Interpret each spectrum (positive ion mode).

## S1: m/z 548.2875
83.0495 (26) <C5H7O+>; 131.0484 (16) <C9H7O+>; 283.1679 (30) <C19H23O2+>; 291.1219 (17) <C16H19O5+>; 311.1640 (41) <C20H23O3+>
329.1726 (27) <C20H25O4+>; 431.2058 (97) <C24H31O7+>; 432.2097 (26); 471.2379 (100) <C27H35O7+ loss of C2H7NO2>; 472.2407 (30)
Best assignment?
Likely formula C29H38O9 ([M+NH4]+, ion C29H42NO9+). Retention 443 s.
Structure candidates for C29H38O9 [M+NH4]+, most likely first: CC=C(C)C(=O)OC1C(OC(C)=O)C(C)=CC23OC2(CC(C)C3=O)C(=O)C(C)C(OC(C)=O)C2C1C2(C)C 14%; something else 86%

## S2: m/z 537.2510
105.0333 (100) <C7H5O+>; 161.0934 (14); 249.1621 (11) <C19H21+>; 267.1723 (25) <C19H23O+>; 277.1603 (17) <C20H21O+>
285.1855 (14) <C19H25O2+>; 295.1682 (39) <C20H23O2+>; 296.1696 (11); 313.1779 (28) <C20H25O3+>; 537.2459 (33) <C31H37O8+ precursor>
What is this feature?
The ion is C31H37O8+. Retention 444 s.

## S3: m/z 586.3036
105.0334 (100) <C7H5O+>; 161.0959 (13) <C11H13O+>; 225.1275 (12) <C16H17O+>; 267.1731 (34) <C19H23O+>; 293.1522 (12) <C20H21O2+>
295.1687 (42) <C20H23O2+>; 313.1781 (29) <C20H25O3+>; 327.1933 (12) <C21H27O3+>; 537.2467 (44) <C31H37O8+ loss of CH7NO>; 538.2501 (14)
Annotation?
Likely formula C32H40O9 ([M+NH4]+, ion C32H44NO9+). Retention 445 s.

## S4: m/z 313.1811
123.0796 (8) <C8H11O+>; 163.1108 (6) <C11H15O+>; 171.0797 (7) <C12H11O+>; 191.1051 (7) <C12H15O2+>; 207.1149 (7) <C16H15+>
225.1267 (7) <C16H17O+ loss of C4H8O2>; 267.1727 (12) <C19H23O+ loss of CH2O2>; 277.1577 (5) <C20H21O+ loss of 2 H2O>; 295.1681 (18) <C20H23O2+ loss of H2O>; 313.1794 (100) <C20H25O3+ precursor>
Which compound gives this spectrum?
Ion formula probably C20H25O3+. Retention 447 s.

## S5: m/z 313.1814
123.0802 (8) <C8H11O+>; 163.1101 (7) <C11H15O+>; 207.1158 (8) <C16H15+>; 211.1102 (7) <C15H15O+>; 225.1258 (6) <C16H17O+ loss of C4H8O2>
253.1219 (5) <C17H17O2+ loss of C3H8O>; 267.1735 (9) <C19H23O+ loss of CH2O2>; 277.1574 (6) <C20H21O+ loss of 2 H2O>; 295.1675 (21) <C20H23O2+ loss of H2O>; 313.1789 (100) <C20H25O3+ precursor>
What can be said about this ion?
Ion formula probably C20H25O3+. Retention 448 s.

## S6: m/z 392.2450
123.1152 (17) <C9H15+>; 147.1158 (45) <C11H15+>; 149.0225 (21) <C8H5O3+>; 153.0907 (17) <C9H13O2+>; 161.0963 (24) <C11H13O+>
255.1366 (35); 297.1846 (17) <C20H25O2+ loss of C2H9NO3>; 315.1950 (41) <C20H27O3+ loss of C2H7NO2>; 375.2143 (17) <C22H31O5+ loss of NH3>; 392.2411 (100) <C22H34NO5+ precursor>
What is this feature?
Likely formula C22H30O5 ([M+NH4]+, ion C22H34NO5+). Retention 449 s.

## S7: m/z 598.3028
124.0387 (11); 131.0486 (100) <C9H7O+>; 132.0520 (10); 267.1736 (12) <C19H23O+>; 295.1684 (14) <C20H23O2+>
313.1793 (29) <C20H25O3+>; 373.1992 (28) <C22H29O5+>; 537.2443 (30) <C31H37O8+ loss of C2H7NO>; 538.2469 (13); 563.2625 (28) <C33H39O8+ loss of H2O + NH3>
Annotation?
Likely formula C33H40O9 ([M+NH4]+, ion C33H44NO9+). Retention 452 s.

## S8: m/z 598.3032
124.0388 (14); 131.0489 (100) <C9H7O+>; 267.1726 (16) <C19H23O+>; 281.1890 (13) <C20H25O+>; 295.1694 (16) <C20H23O2+>
313.1793 (29) <C20H25O3+>; 373.1999 (30) <C22H29O5+>; 537.2454 (42) <C31H37O8+ loss of C2H7NO>; 538.2490 (14); 563.2628 (30) <C33H39O8+ loss of H2O + NH3>
What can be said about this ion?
Likely formula C33H40O9 ([M+NH4]+, ion C33H44NO9+). Retention 453 s.

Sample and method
Mass spectrometer: Maxis II q-TOF
Preparation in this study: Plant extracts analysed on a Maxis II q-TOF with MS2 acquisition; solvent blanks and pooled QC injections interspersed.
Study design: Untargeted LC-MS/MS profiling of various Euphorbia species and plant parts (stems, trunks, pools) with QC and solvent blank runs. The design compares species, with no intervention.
Sample: run type: pooled QC
Title: Various plant parts
MassIVE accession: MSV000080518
